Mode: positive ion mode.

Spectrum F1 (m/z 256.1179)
(224.0919, 100%) "C11H14NO4+",(192.0656, 34%) "C10H10NO3+",(196.0968, 32%) "C10H14NO3+",(164.0705, 13%) "C9H10NO2+",(136.0759, 10%) "C8H10NO+",(168.1020, 4%) "C9H14NO2+"
ID: C12H18NO5+; most likely C12H17NO5 as [M+H]+. No structure assigned. Retention 4.7 min.
Possible structures for C12H17NO5 [M+H]+ (probability): 8% COC(=O)CCC1(C)C=C(CC(=O)OC)NC1=O | 6% COC(=O)C=C1CNC(=O)C1(C)CCC(=O)OC | 4% COC(=O)CCC1C(=O)NC2(C)OC(=O)CC12C | 82% not listed

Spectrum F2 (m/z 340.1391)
(340.1396, 100%) "precursor",(308.1136, 71%) "C15H18NO6+",(322.1295, 68%) "C16H20NO6+",(290.1028, 67%) "C15H16NO5+",(323.1514, 54%),(262.1084, 49%) "C14H16NO4+",(305.1393, 47%),(202.0861, 46%) "C12H12NO2+",(280.1551, 41%),(280.1190, 40%) "C14H18NO5+",(323.1129, 38%) "C16H19O7+",(230.0814, 31%) "C13H12NO3+",(276.0875, 30%) "C14H14NO5+",(305.1028, 29%) "C16H17O6+"
ID: The ion is C16H22NO7+. Retention 4.7 min.

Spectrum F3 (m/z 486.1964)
(451.1626, 100%) "C22H27O10+",(433.1484, 77%),(391.1407, 60%) "C20H23O8+",(319.2461, 58%),(373.1297, 57%) "C20H21O7+",(405.1592, 54%),(387.1446, 54%) "C21H23O7+",(419.1367, 47%) "C21H23O9+",(345.1347, 45%) "C19H21O6+",(299.1288, 45%),(313.1075, 43%),(327.1235, 42%) "C19H19O5+",(437.1522, 41%),(355.1183, 40%) "C20H19O6+"
ID: The ion is C22H32NO11+. Retention 4.8 min.

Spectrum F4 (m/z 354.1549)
(337.1293, 100%) "C17H21O7+",(354.1552, 90%) "precursor",(319.1182, 83%) "C17H19O6+",(319.1549, 80%),(322.1293, 77%) "C16H20NO6+",(336.1456, 75%) "C17H22NO6+",(337.1658, 59%),(291.1235, 58%) "C16H19O5+",(280.1551, 58%) "C15H22NO4+",(231.1017, 51%) "C14H15O3+",(276.1245, 42%) "C15H18NO4+",(301.1439, 39%),(273.1128, 38%) "C16H17O4+",(273.1491, 37%)
ID: The ion is C17H24NO7+. Retention 4.8 min.

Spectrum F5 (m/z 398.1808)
(363.1447, 100%) "C19H23O7+",(381.1559, 74%) "C19H25O8+",(317.1392, 59%) "C18H21O5+",(345.1339, 52%) "C19H21O6+",(335.1498, 41%) "C18H23O6+",(303.1236, 36%) "C17H19O5+",(398.1809, 33%) "precursor",(257.1176, 29%) "C16H17O3+",(299.1286, 28%) "C18H19O4+",(285.1127, 27%) "C17H17O4+",(331.1182, 24%) "C18H19O6+",(366.1151, 24%),(271.1335, 23%) "C17H19O3+",(215.1071, 23%) "C14H15O2+"
ID: C19H28NO8+; most likely C19H24O8 as [M+NH4]+. No structure assigned. Retention 4.9 min.

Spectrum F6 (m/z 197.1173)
(179.1066, 100%) "C11H15O2+",(197.1173, 90%) "precursor",(135.1169, 58%) "C10H15+",(107.0859, 39%) "C8H11+",(133.1013, 39%) "C10H13+",(161.0961, 31%) "C11H13O+",(93.0704, 11%) "C7H9+",(105.0703, 8%) "C8H9+",(151.1118, 6%) "C10H15O+",(91.0547, 5%) "C7H7+",(119.0857, 5%) "C9H11+",(137.0961, 5%) "C9H13O+",(137.0598, 4%) "C8H9O2+",(121.0650, 4%) "C8H9O+"
ID: Neutral formula C11H16O3 ([M+H]+); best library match Loliolide, SMILES C1C(O)CC(C)(C)C2=CC(=O)OC12C. A positional isomer or stereoisomer could give the same spectrum. (Organoheterocyclic compounds / Benzofurans). Retention 4.9 min.

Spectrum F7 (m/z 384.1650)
(349.1282, 100%) "C18H21O7+",(367.1395, 78%) "C18H23O8+",(303.1230, 55%) "C17H19O5+",(349.1657, 52%),(321.1335, 51%) "C17H21O6+",(331.1172, 42%),(289.1074, 36%) "C16H17O5+",(331.1545, 34%),(335.1135, 32%) "C17H19O7+",(196.0970, 30%) "C10H14NO3+",(275.1280, 30%) "C16H19O4+",(384.1651, 29%) "precursor",(303.1592, 28%),(243.1020, 28%) "C15H15O3+"
ID: The ion is C18H26NO8+. Retention 4.9 min.

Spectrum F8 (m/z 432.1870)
(397.1507, 100%) "C19H25O9+",(337.1284, 90%) "C17H21O7+",(379.1374, 86%),(319.1176, 82%) "C17H19O6+",(365.1240, 79%) "C18H21O8+",(351.1442, 78%) "C18H23O7+",(347.1128, 66%) "C18H19O7+",(383.1353, 61%) "C18H23O9+",(291.1229, 57%) "C16H19O5+",(259.0970, 54%),(333.1337, 54%) "C18H21O6+",(277.1078, 52%),(273.1124, 52%) "C16H17O4+",(305.1022, 48%) "C16H17O6+"
ID: C19H30NO10+; most likely C19H26O10 as [M+NH4]+. No structure assigned. Retention 5.0 min.

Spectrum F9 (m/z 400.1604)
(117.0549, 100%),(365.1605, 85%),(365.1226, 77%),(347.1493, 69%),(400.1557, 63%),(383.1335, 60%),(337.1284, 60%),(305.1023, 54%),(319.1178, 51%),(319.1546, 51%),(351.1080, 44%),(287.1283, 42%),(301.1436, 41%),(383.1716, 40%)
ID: No annotation. Retention 5.0 min.

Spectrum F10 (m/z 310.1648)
(246.1126, 100%) "C14H16NO3+",(278.1386, 66%),(310.1648, 64%) "precursor",(218.1176, 42%) "C13H16NO2+",(190.1226, 23%) "C12H16NO+",(278.1036, 9%),(293.1393, 8%) "C16H21O5+",(292.1191, 7%),(250.1072, 6%),(292.1552, 5%) "C16H22NO4+",(232.0970, 5%) "C13H14NO3+",(215.0545, 4%),(275.1276, 4%)
ID: The ion is C16H24NO5+. Retention 5.0 min.

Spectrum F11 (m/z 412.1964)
(377.1606, 100%) "C20H25O7+",(359.1493, 60%) "C20H23O6+",(395.1715, 60%) "C20H27O8+",(331.1546, 59%) "C19H23O5+",(377.1222, 55%),(395.1337, 51%),(349.1281, 39%),(412.2016, 38%) "precursor",(313.1439, 37%) "C19H21O4+",(317.1023, 33%) "C17H17O6+",(317.1390, 33%) "C18H21O5+",(299.1283, 32%) "C18H19O4+",(349.1658, 31%) "C19H25O6+",(380.1304, 29%)
ID: The ion is C20H30NO8+. Retention 5.0 min.

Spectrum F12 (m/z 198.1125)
(124.0760, 100%) "C7H10NO+",(198.1124, 42%) "precursor",(138.0914, 22%) "C8H12NO+",(166.0863, 13%) "C9H12NO2+",(152.1070, 7%) "C9H14NO+",(110.0605, 5%) "C6H8NO+"
ID: C10H16NO3+; most likely C10H15NO3 as [M+H]+. No structure assigned. Retention 5.0 min.

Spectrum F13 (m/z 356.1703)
(321.1337, 100%) "C17H21O6+",(339.1447, 82%) "C17H23O7+",(275.1282, 55%) "C16H19O4+",(293.1387, 48%) "C16H21O5+",(261.1127, 45%) "C15H17O4+",(303.1234, 43%) "C17H19O5+",(215.1070, 31%) "C14H15O2+",(289.1076, 28%) "C16H17O5+",(307.1189, 27%) "C16H19O6+",(233.1173, 24%) "C14H17O3+",(306.0987, 24%),(243.1017, 23%) "C15H15O3+",(279.1233, 23%) "C15H19O5+",(201.0912, 23%)
ID: The ion is C17H26NO7+. Retention 5.0 min.

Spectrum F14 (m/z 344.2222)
(344.2219, 100%) "precursor",(300.2322, 46%) "C20H30NO+",(177.1513, 19%) "C12H19N+•",(202.1591, 18%) "C14H20N+",(162.1277, 7%) "C11H16N+",(309.1333, 6%),(176.1435, 4%) "C12H18N+",(282.2215, 3%),(229.1826, 3%),(327.1440, 3%),(263.1280, 3%),(249.1120, 3%),(214.1590, 3%) "C15H20N+",(291.1229, 3%)
ID: The ion is C21H30NO3+. Retention 5.2 min.

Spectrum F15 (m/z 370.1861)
(335.1493, 100%) "C18H23O6+",(353.1602, 78%) "C18H25O7+",(335.1122, 66%),(317.1385, 56%) "C18H21O5+",(289.1436, 55%) "C17H21O4+",(353.1227, 48%),(307.1542, 39%) "C17H23O5+",(307.1175, 38%),(275.1277, 36%),(271.1331, 33%) "C17H19O3+",(229.1221, 33%),(338.1241, 32%),(275.0916, 31%) "C15H15O5+",(257.1173, 31%) "C16H17O3+"
ID: The ion is C18H28NO7+. Retention 5.2 min.

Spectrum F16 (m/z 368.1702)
(351.1449, 100%) "C18H23O7+",(333.1340, 89%) "C18H21O6+",(368.1707, 70%) "precursor",(305.1389, 51%) "C17H21O5+",(287.1284, 44%) "C17H19O4+",(336.1452, 44%) "C17H22NO6+",(336.1084, 36%),(315.1233, 36%) "C18H19O5+",(333.1707, 33%),(350.1615, 33%) "C18H24NO6+",(273.1130, 28%) "C16H17O4+",(227.1068, 25%) "C15H15O2+",(245.1175, 24%) "C15H17O3+",(290.1044, 22%) "C15H16NO5+"
ID: The ion is C18H26NO7+. Retention 5.2 min.

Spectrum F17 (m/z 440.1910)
(405.1554, 100%) "C21H25O8+",(423.1681, 65%) "C21H27O9+",(359.1492, 60%) "C20H23O6+",(345.1341, 58%) "C19H21O6+",(387.1439, 56%) "C21H23O7+",(299.1285, 48%) "C18H19O4+",(327.1232, 46%) "C19H19O5+",(377.1616, 45%) "C20H25O7+",(391.1424, 41%),(373.1291, 39%) "C20H21O7+",(313.1440, 30%) "C19H21O4+",(341.1386, 30%) "C20H21O5+",(363.1453, 30%) "C19H23O7+",(285.1125, 29%)
ID: C21H30NO9+; most likely C21H26O9 as [M+NH4]+. No structure assigned. Retention 5.3 min.

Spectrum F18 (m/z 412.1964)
(377.1606, 100%) "C20H25O7+",(395.1716, 75%) "C20H27O8+",(359.1497, 62%) "C20H23O6+",(331.1547, 61%) "C19H23O5+",(377.1219, 44%),(317.1391, 41%) "C18H21O5+",(349.1656, 36%) "C19H25O6+",(349.1283, 35%) "C18H21O7+",(299.1287, 35%) "C18H19O4+",(395.1329, 34%),(412.2026, 34%) "precursor",(313.1440, 34%) "C19H21O4+",(271.1333, 33%) "C17H19O3+",(380.1301, 32%)
ID: The ion is C20H30NO8+. Retention 5.4 min.

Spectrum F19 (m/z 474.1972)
(361.1285, 100%) "C19H21O7+",(379.1401, 90%) "C19H23O8+",(407.1325, 84%),(439.1585, 81%),(421.1440, 68%),(425.1479, 62%),(301.1073, 60%),(347.1128, 59%) "C18H19O7+",(393.1582, 58%),(389.1212, 58%),(333.1342, 56%) "C18H21O6+",(273.1127, 56%),(315.1230, 54%) "C18H19O5+",(329.1023, 54%) "C18H17O6+"
ID: C21H32NO11+; most likely C21H28O11 as [M+NH4]+. No structure assigned. Retention 5.4 min.

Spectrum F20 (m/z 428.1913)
(393.1546, 100%) "C20H25O8+",(375.1437, 63%),(333.1336, 59%) "C18H21O6+",(315.1228, 57%) "C18H19O5+",(347.1494, 56%) "C19H23O6+",(411.1678, 55%) "C20H27O9+",(361.1286, 52%) "C19H21O7+",(379.1396, 47%) "C19H23O8+",(365.1604, 44%) "C19H25O7+",(287.1281, 41%) "C17H19O4+",(273.1124, 36%),(351.1442, 35%) "C18H23O7+",(329.1386, 34%) "C19H21O5+",(343.1177, 34%) "C19H19O6+"
ID: C20H30NO9+; most likely C20H26O9 as [M+NH4]+. No structure assigned. Retention 5.4 min.

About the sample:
Source given for the study: environmental samples
Mass spectrometer: Q Exactive
Preparation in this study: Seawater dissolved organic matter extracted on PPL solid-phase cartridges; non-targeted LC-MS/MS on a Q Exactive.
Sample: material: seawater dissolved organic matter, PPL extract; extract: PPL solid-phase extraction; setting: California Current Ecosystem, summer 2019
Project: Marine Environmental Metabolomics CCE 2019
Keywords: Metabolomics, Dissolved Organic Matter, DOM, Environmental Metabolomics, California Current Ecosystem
